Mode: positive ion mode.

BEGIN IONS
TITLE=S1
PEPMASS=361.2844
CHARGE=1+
67.0549 22 C5H7+
69.0706 9 C5H9+
70.0658 8 C4H8N+
72.0814 78 C4H10N+
81.0704 23 C6H9+
95.0860 7 C7H11+
109.1013 8 C8H13+
123.1170 9 C9H15+
129.0700 7 C10H9+
135.0804 6 C9H11O+
147.0803 20 C10H11O+
151.0752 13 C9H11O2+
161.0959 8 C11H13O+
163.0751 15 C10H11O2+
171.1169 7 C13H15+
175.0752 15 C11H11O2+
175.1116 7 C12H15O+
185.0962 5 C13H13O+
194.1175 6 C11H16NO2+
203.1064 5 C13H15O2+
227.1792 8 C17H23+
245.1900 18 C17H25O+
255.1727 8
273.1848 18 C18H25O2+
290.2109 13 C18H28NO2+
344.2579 59 C22H34NO2+
345.2618 7
361.2847 100 C22H37N2O2+ (precursor)
END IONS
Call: The ion is C22H37N2O2+. Observed at 4.6 min.

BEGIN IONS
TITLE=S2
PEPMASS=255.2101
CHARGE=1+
67.0549 2 C5H7+
81.0705 8 C6H9+
93.0703 5 C7H9+
95.0860 5 C7H11+
105.0701 4 C8H9+
107.0859 5 C8H11+
109.1016 4 C8H13+
117.0699 2 C9H9+
119.0858 3 C9H11+
121.1014 3 C9H13+
131.0853 4 C10H11+
133.1013 4 C10H13+
135.1170 2 C10H15+
145.1012 10 C11H13+
147.1167 11 C11H15+
149.1326 1 C11H17+
157.1010 2 C12H13+
159.1167 17 C12H15+
161.1325 5 C12H17+
171.1170 2 C13H15+
173.1324 9 C13H17+
175.1474 1
185.1327 4 C14H17+
187.1478 2 C14H19+
199.1479 5 C15H19+
213.1630 3
227.1786 2
255.2105 100 C19H27+ (precursor)
END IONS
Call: The ion is C19H27+. Observed at 4.6 min.

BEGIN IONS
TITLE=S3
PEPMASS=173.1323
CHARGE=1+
50.9273 1
67.0547 2 C5H7+
81.0705 2 C6H9+
93.0702 2 C7H9+
105.0703 2 C8H9+
115.0540 2 C9H7+
117.0698 8 C9H9+
119.0858 4 C9H11+
122.0192 4
129.0699 2 C10H9+
131.0855 29 C10H11+
143.0858 1 C11H11+
144.0925 2
145.1010 17 C11H13+
146.1038 2
149.9412 1
150.0136 7
158.1086 7 C12H14+•
173.1324 100 C13H17+ (precursor)
END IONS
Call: The ion is C13H17+. Observed at 4.6 min.

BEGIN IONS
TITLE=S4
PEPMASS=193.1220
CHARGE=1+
55.0549 2
58.0659 2
81.0706 1
91.0544 4
93.0703 3
95.0861 1
105.0702 17 C8H9+
107.0857 1
117.0696 1
119.0857 100 C9H11+
120.0882 3
133.0647 2
133.1010 6 C10H13+
135.0442 8 C8H7O2+
137.0959 4
147.1167 80 C11H15+
148.1206 4
152.1071 11
161.0602 2
175.1115 7 C12H15O+
175.1476 1
180.1015 8
193.1222 23 C12H17O2+ (precursor)
END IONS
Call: Ion C12H17O2+, likely [M+H]+ of C12H16O2; structure open. Observed at 4.6 min.

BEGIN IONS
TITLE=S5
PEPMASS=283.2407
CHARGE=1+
79.0548 3 C6H7+
81.0703 10 C6H9+
83.0860 4 C6H11+
93.0704 5 C7H9+
95.0858 9 C7H11+
105.0699 6 C8H9+
107.0859 5 C8H11+
109.1014 9 C8H13+
119.0855 5 C9H11+
121.1014 10 C9H13+
123.1171 4 C9H15+
131.0858 4 C10H11+
133.1013 7 C10H13+
135.1169 6 C10H15+
145.1009 6 C11H13+
147.1166 3 C11H15+
149.1318 4 C11H17+
159.1163 13 C12H15+
161.1328 7 C12H17+
173.1328 9 C13H17+
175.1484 5 C13H19+
185.1323 3 C14H17+
187.1475 7 C14H19+
199.1477 4 C15H19+
201.1634 8 C15H21+
213.1640 5 C16H21+
227.1795 9 C17H23+
283.2417 100 C21H31+ (precursor)
END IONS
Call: The ion is C21H31+. Observed at 4.6 min.
Chance of each structure for C21H34O2 [M+H-2H2O]+: C=CC1CCC2C3C(O)CC4CC(O)CCC4(C)C3CCC12C, p=13%; C=CC1CCC2C3CCC4CC(O)CCC4(C)C3CC(O)C12C, p=9%; not listed, p=78%

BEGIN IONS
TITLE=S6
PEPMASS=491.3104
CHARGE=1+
69.0706 8 C5H9+
81.0704 5 C6H9+
82.0657 6 C5H8N+
84.0813 100 C5H10N+
100.1124 12 C6H14N+
128.0708 21 C6H10NO2+
128.1069 16 C7H14NO+
130.0863 46 C6H12NO2+
166.1590 20 C11H20N+
183.1856 19 C11H23N2+
192.1374 7
201.1270 7 C14H17O+
210.1485 6 C12H20NO2+
255.1699 36 C13H23N2O3+
259.1321 6
276.1591 5 C16H22NO3+
327.1950 22 C21H27O3+
342.2072 6 C21H28NO3+
360.2170 5 C21H30NO4+
389.2062 6 C21H29N2O5+
404.2304 9
405.2385 14 C22H33N2O5+
410.2696 11 C26H36NO3+
428.2798 6 C26H38NO4+
455.2877 8
473.3007 81 C27H41N2O5+
474.3058 12
491.3109 17 C27H43N2O6+ (precursor)
END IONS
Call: Tentative composition C27H43N2O6+. Observed at 4.6 min.

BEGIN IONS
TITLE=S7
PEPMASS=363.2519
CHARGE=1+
81.0704 12 C6H9+
95.0859 10 C7H11+
105.0702 22 C8H9+
107.0857 10 C8H11+
121.1013 13 C9H13+
131.0855 11 C10H11+
133.1012 22 C10H13+
135.1167 9 C10H15+
145.1013 13 C11H13+
147.1166 16 C11H15+
157.1008 10 C12H13+
159.1167 56 C12H15+
161.1324 16 C12H17+
173.1323 15 C13H17+
185.1321 6 C14H17+
199.1474 9 C15H19+
253.1947 58
254.1997 7
271.2052 37
281.2257 16
291.2105 9
299.2366 18 C21H31O+
309.2206 24 C22H29O+
327.2315 100 C22H31O2+
328.2342 11
345.2418 67 C22H33O3+
346.2446 8
363.2525 16 C22H35O4+ (precursor)
END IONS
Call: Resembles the [M+H-H2O]+ spectrum of aphidicolin (CC1(CO)C(O)CCC2(C)C1CCC1CC3CC12CCC3(O)CO, m/z 321.2424); the precursor differs by +C2H2O. (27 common, 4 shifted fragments) Ion formula C22H35O4+. The scaffold is a hypothesis. Observed at 4.7 min.

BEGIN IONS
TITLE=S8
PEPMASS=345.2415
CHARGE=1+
67.0549 19 C5H7+
81.0704 36 C6H9+
93.0702 19 C7H9+
95.0860 32 C7H11+
105.0702 39 C8H9+
107.0858 37 C8H11+
109.1015 18 C8H13+
119.0856 19 C9H11+
121.1013 46 C9H13+
131.0855 17 C10H11+
133.1012 42 C10H13+
135.1167 50 C10H15+
145.1011 28 C11H13+
147.1168 34 C11H15+
149.1325 27 C11H17+
157.1012 15 C12H13+
159.1167 75 C12H15+
161.1324 33 C12H17+
173.1325 20 C13H17+
175.1478 16 C13H19+
199.1477 14
253.1949 75
271.2053 54
281.2258 22 C21H29+
299.2363 26
309.2214 27 C22H29O+
327.2314 100 C22H31O2+
345.2419 79 C22H33O3+ (precursor)
END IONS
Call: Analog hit: Deoxycholic acid | CC(CCC(=O)O)C1CCC2C3CCC4CC(O)CCC4(C)C3CC(O)C12C | [M+H-H2O]+ | delta -30.0470 | -C2H6. (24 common, 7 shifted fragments) Ion formula C22H33O3+. The scaffold is a hypothesis. Possibly an in-source product of S7. Observed at 4.7 min.

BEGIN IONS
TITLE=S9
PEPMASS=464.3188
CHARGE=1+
75.0269 100 C3H7S+
76.0302 3
81.0706 5 C6H9+
85.0653 4
86.0970 3
92.0533 26 C3H10NS+
109.1013 3
119.0850 4
135.1169 3
147.1176 2
157.1007 3
159.1169 4 C12H15+
161.1328 6 C12H17+
174.0946 4
186.2364 2
191.7823 2
199.1483 4 C15H19+
213.1618 3
262.7894 2
308.9803 2
319.2411 5
337.2517 7 C24H33O+
398.3009 3
416.3163 5 C26H42NO3+
428.2990 11 C27H42NOS+
446.3084 4
455.4580 2
464.3195 4 C27H46NO3S+ (precursor)
END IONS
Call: The ion is C27H46NO3S+. Observed at 4.7 min.

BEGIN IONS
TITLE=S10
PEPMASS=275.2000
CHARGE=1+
55.0549 6 C4H7+
67.0549 14 C5H7+
79.0550 11 C6H7+
81.0704 18 C6H9+
91.0547 25 C7H7+
93.0704 12 C7H9+
95.0858 12 C7H11+
97.0651 7 C6H9O+
105.0702 20 C8H9+
107.0494 18 C7H7O+
107.0856 8 C8H11+
117.0702 11 C9H9+
119.0856 27 C9H11+
121.1012 12 C9H13+
123.0801 6 C8H11O+
131.0851 14 C10H11+
133.1012 25 C10H13+
135.0802 8 C9H11O+
135.1167 9 C10H15+
145.1012 10 C11H13+
147.1169 14 C11H15+
149.0961 7 C10H13O+
159.1167 7 C12H15+
161.1325 7 C12H17+
163.1115 6 C11H15O+
173.1319 6 C13H17+
257.1902 11 C18H25O+
275.2003 100 C18H27O2+ (precursor)
END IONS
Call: The ion is C18H27O2+. Observed at 4.7 min.

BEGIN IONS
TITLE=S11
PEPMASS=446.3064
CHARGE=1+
75.0269 100 C3H7S+
81.0703 4 C6H9+
92.0533 28 C3H10NS+
95.0860 7 C7H11+
105.0702 4
109.1014 6 C8H13+
119.0857 6 C9H11+
121.1016 5 C9H13+
123.1170 4
133.1014 5 C10H13+
145.1011 5 C11H13+
147.1167 8 C11H15+
149.1326 3
159.1162 12 C12H15+
161.1324 12 C12H17+
173.1324 8 C13H17+
174.0948 7 C8H16NOS+
175.1485 5 C13H19+
177.1270 4
199.1481 6 C15H19+
209.1323 4
213.1632 7 C16H21+
223.1481 4
241.1944 3
319.2419 9 C24H31+
337.2516 11
428.2982 10 C27H42NOS+
446.3075 31 C27H44NO2S+ (precursor)
END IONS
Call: Tentative composition C27H44NO2S+. Observed at 4.7 min.
Chance of each structure: CSCCNC(=O)CCC(C)C1CCC2C3C(O)C(O)C4CC(O)CCC4(C)C3CCC12C as [M+H-2H2O]+, p=17%; CSCCNC(=O)CCC(C)C1CCC2C3C(O)CC4CC(=O)CCC4(C)C3CCC12C as [M+H-H2O]+ (in silico), p=6%; not listed, p=77%

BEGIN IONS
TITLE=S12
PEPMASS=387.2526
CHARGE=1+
55.0550 6 C4H7+
60.9071 5
67.0549 6 C5H7+
81.0704 12 C6H9+
83.0859 6 C6H11+
86.9259 5
93.0703 8 C7H9+
95.0859 12 C7H11+
109.1016 6 C8H13+
133.1014 14 C10H13+
135.1165 8 C10H15+
159.1167 10 C12H15+
171.1173 9 C13H15+
173.0953 15
175.1116 15 C12H15O+
187.1118 7 C13H15O+
351.2328 10 C24H31O2+
369.2424 100 C24H33O3+
370.2455 14
387.2529 32 C24H35O4+ (precursor)
END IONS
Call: The ion is C24H35O4+. Observed at 4.8 min.

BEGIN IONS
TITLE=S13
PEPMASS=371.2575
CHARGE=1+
81.0704 14 C6H9+
93.0704 11 C7H9+
95.0860 12 C7H11+
97.0651 13 C6H9O+
105.0701 10 C8H9+
107.0861 12 C8H11+
119.0860 14 C9H11+
121.1012 14 C9H13+
131.0855 8 C10H11+
133.1012 16 C10H13+
135.1169 14 C10H15+
145.1009 15 C11H13+
147.1170 14 C11H15+
157.1013 14 C12H13+
159.1169 24 C12H15+
163.1118 13 C11H15O+
171.1170 11 C13H15+
175.1120 10 C12H15O+
177.1274 18 C12H17O+
185.1325 11 C14H17+
189.1274 8 C13H17O+
197.1326 8 C15H17+
211.1483 10 C16H19+
229.1592 12 C16H21O+
335.2367 49 C24H31O+
353.2472 100 C24H33O2+
354.2502 11
371.2579 85 C24H35O3+ (precursor)
END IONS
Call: The ion is C24H35O3+. Likely class: Steroids and steroid derivatives. Observed at 4.8 min.

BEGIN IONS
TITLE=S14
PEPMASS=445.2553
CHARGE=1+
68.8942 2
70.0658 2
75.0269 5
81.0704 3
86.0969 2
93.0703 3
95.0857 3
105.0704 2
117.0572 2
376.4108 3
402.8675 2
427.2449 100 C24H36NaO5+
428.2481 12
445.2545 26 C24H38NaO6+ (precursor)
END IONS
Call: Ion C24H38NaO6+, likely [M+Na]+ of C24H38O6; structure open. Observed at 4.8 min.

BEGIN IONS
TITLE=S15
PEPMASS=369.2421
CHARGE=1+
72.0815 12
81.0705 18 C6H9+
93.0703 7 C7H9+
95.0861 15 C7H11+
99.0450 7 C5H7O2+
105.0702 22 C8H9+
109.1009 7 C8H13+
119.0854 7 C9H11+
133.1012 11 C10H13+
135.1165 9 C10H15+
145.1010 16 C11H13+
147.1169 10 C11H15+
157.1013 14 C12H13+
159.1171 17 C12H15+
171.1165 8 C13H15+
173.0957 27 C12H13O+
175.1131 14
185.1322 14 C14H17+
187.1129 8 C13H15O+
195.1156 12
197.1313 10
209.1321 9 C16H17+
211.1474 8
287.0299 9
333.2220 16 C24H29O+
350.3259 10
351.2318 50 C24H31O2+
369.2415 100 C24H33O3+ (precursor)
END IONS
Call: The ion is C24H33O3+. Observed at 4.8 min.

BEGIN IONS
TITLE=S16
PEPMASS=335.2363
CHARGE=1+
81.0705 3 C6H9+
93.0702 5 C7H9+
95.0859 3 C7H11+
105.0705 6 C8H9+
107.0857 5 C8H11+
119.0854 4 C9H11+
123.0809 5 C8H11O+
135.1172 4 C10H15+
145.1005 6 C11H13+
147.1169 4 C11H15+
155.0850 3 C12H11+
157.1013 7 C12H13+
159.1164 9 C12H15+
171.1155 3
173.1329 4 C13H17+
192.1023 4
209.1331 5 C16H17+
210.1128 5
211.1477 7 C16H19+
221.1316 4
225.1632 4 C17H21+
227.1428 5 C16H19O+
239.1422 4
277.1950 12 C21H25+
279.1733 8
317.1779 7
317.2263 10 C24H29+
335.2360 100 C24H31O+ (precursor)
END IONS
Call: Tentative composition C24H31O+. Possibly formed in the source. Observed at 4.8 min.

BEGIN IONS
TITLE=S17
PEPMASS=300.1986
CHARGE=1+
67.0549 18 C5H7+
69.0705 19 C5H9+
79.0547 30 C6H7+
81.0704 38 C6H9+
83.0499 8 C5H7O+
83.0860 8 C6H11+
91.0547 10 C7H7+
93.0702 42 C7H9+
95.0859 27 C7H11+
107.0859 51 C8H11+
109.1016 11 C8H13+
121.0653 9 C8H9O+
121.1013 34 C9H13+
123.1170 13 C9H15+
125.0599 10 C7H9O2+
131.0854 8 C10H11+
133.1005 9 C10H13+
135.0804 12 C9H11O+
139.0756 10 C8H11O2+
153.0904 13 C9H13O2+
159.1166 10 C12H15+
161.1327 13 C12H17+
163.1480 100 C12H19+
175.1479 11 C13H19+
177.1641 9 C13H21+
187.1468 13
205.1582 14 C14H21O+
283.1722 39 C16H27O2S+
END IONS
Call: The ion is C16H30NO2S+. Observed at 4.9 min.

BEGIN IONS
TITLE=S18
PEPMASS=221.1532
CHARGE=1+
77.9562 5
79.0546 5 C6H7+
81.0704 23 C6H9+
83.0861 7 C6H11+
91.0547 6 C7H7+
93.0700 11 C7H9+
95.0859 25 C7H11+
96.0071 6
105.0701 22 C8H9+
107.0859 10 C8H11+
109.0652 56 C7H9O+
109.1022 5 C8H13+
113.0964 16 C7H13O+
119.0860 14 C9H11+
121.1015 8 C9H13+
123.0805 15 C8H11O+
129.0693 6
133.1012 15 C10H13+
143.0858 17 C11H11+
147.1174 8 C11H15+
157.1013 8 C12H13+
159.1174 8 C12H15+
161.1325 47 C12H17+
166.9781 6
175.1479 51 C13H19+
185.1323 69 C14H17+
203.1432 59 C14H19O+
221.1532 100 C14H21O2+ (precursor)
END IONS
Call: The ion is C14H21O2+. Observed at 4.9 min.

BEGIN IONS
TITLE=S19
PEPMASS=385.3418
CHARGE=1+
55.0551 3
67.0549 5 C5H7+
69.0705 5 C5H9+
70.0658 3
72.0814 57 C4H10N+
73.0654 4 C4H9O+
81.0702 8 C6H9+
83.0860 2
89.1079 3
93.0704 3
95.0860 8 C7H11+
98.0604 3
107.0859 4
109.1013 4
121.1014 6 C9H13+
123.1167 2
133.1019 2
135.1166 4 C10H15+
149.1322 3
233.2270 2
280.2642 2
332.2939 4 C22H38NO+
350.3051 86 C22H40NO2+
351.3084 12
362.1699 3
367.3316 100 C22H43N2O2+
368.3378 14
385.3422 46 C22H45N2O3+ (precursor)
END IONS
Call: Ion C22H45N2O3+, likely [M+H]+ of C22H44N2O3; structure open. Observed at 4.9 min.

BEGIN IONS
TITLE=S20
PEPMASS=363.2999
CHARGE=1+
69.0706 32 C5H9+
70.0658 8 C4H8N+
72.0814 78 C4H10N+
83.0862 12 C6H11+
91.0550 6 C7H7+
105.0702 8 C8H9+
107.0862 7 C8H11+
109.1012 6 C8H13+
135.0806 11 C9H11O+
145.1015 5 C11H13+
145.8597 6
147.0805 9 C10H11O+
149.0964 8 C10H13O+
151.0748 19 C9H11O2+
163.0750 27 C10H11O2+
165.0914 4 C10H13O2+
175.1117 5 C12H15O+
178.0863 7 C10H12NO2+
187.1114 5 C13H15O+
229.1949 5 C17H25+
247.2053 10 C17H27O+
257.1896 6
275.2010 23 C18H27O2+
292.2269 37 C18H30NO2+
293.2309 4
346.2738 78 C22H36NO2+
347.2754 6
363.3004 100 C22H39N2O2+ (precursor)
END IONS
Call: Ion C22H39N2O2+, likely [M+H]+ of C22H38N2O2; structure open. Observed at 4.9 min.

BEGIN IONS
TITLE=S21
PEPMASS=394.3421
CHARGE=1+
72.0450 2
72.0814 7 C4H10N+
81.0702 3
95.0855 2
100.0761 100 C5H10NO+
101.0792 3
123.1170 2
133.1007 2
171.1487 4 C9H19N2O+
187.1472 2
266.8499 2
278.2482 10 C18H32NO+
368.0171 2
377.3178 4
394.3427 91 C23H44N3O2+ (precursor)
END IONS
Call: Ion C23H44N3O2+, likely [M+H]+ of C23H43N3O2; structure open. Observed at 4.9 min.
Chance of each structure for C23H43N3O2 [M+H]+: CCCCCC=CCC=CCCCC(=O)NCCCCNCCCNC(C)=O (in silico), p=15%; not listed, p=85%

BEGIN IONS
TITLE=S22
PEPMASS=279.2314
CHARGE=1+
55.0549 5 C4H7+
67.0549 65 C5H7+
69.0705 10 C5H9+
79.0548 8 C6H7+
81.0704 100 C6H9+
83.0858 7 C6H11+
85.0654 7 C5H9O+
91.0543 5 C7H7+
93.0701 14 C7H9+
95.0860 91 C7H11+
97.1016 5 C7H13+
107.0856 10 C8H11+
109.1014 40 C8H13+
120.0807 9
121.1013 19 C9H13+
123.1169 23 C9H15+
131.0852 8 C10H11+
133.1006 7 C10H13+
135.1168 16 C10H15+
137.1327 13 C10H17+
149.0233 6
149.1327 9 C11H17+
151.1476 6 C11H19+
159.1160 8
173.1328 7
177.1272 5 C12H17O+
261.2211 16 C18H29O+
279.2325 47 C18H31O2+ (precursor)
END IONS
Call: The ion is C18H31O2+. Likely class: Fatty Acyls. Observed at 4.9 min.

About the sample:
Species: Rattus norvegicus
Instrument: Q Exactive
Preparation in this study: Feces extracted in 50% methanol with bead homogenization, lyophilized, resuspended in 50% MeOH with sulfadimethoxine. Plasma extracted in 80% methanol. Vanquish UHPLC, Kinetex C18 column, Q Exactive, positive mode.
Sample: extract: methanol-water methanol-water (1:1); treatment: prebiotic diet (GOS and polydextrose); latitude and longitude as deposited: 42.06 N, 87.67 W; strain: Sprague Dawley; material: feces; time: time point 1; method: C18 reverse phase, positive mode, Q Exactive
Dataset: ONR Primary - Stool and Plasma
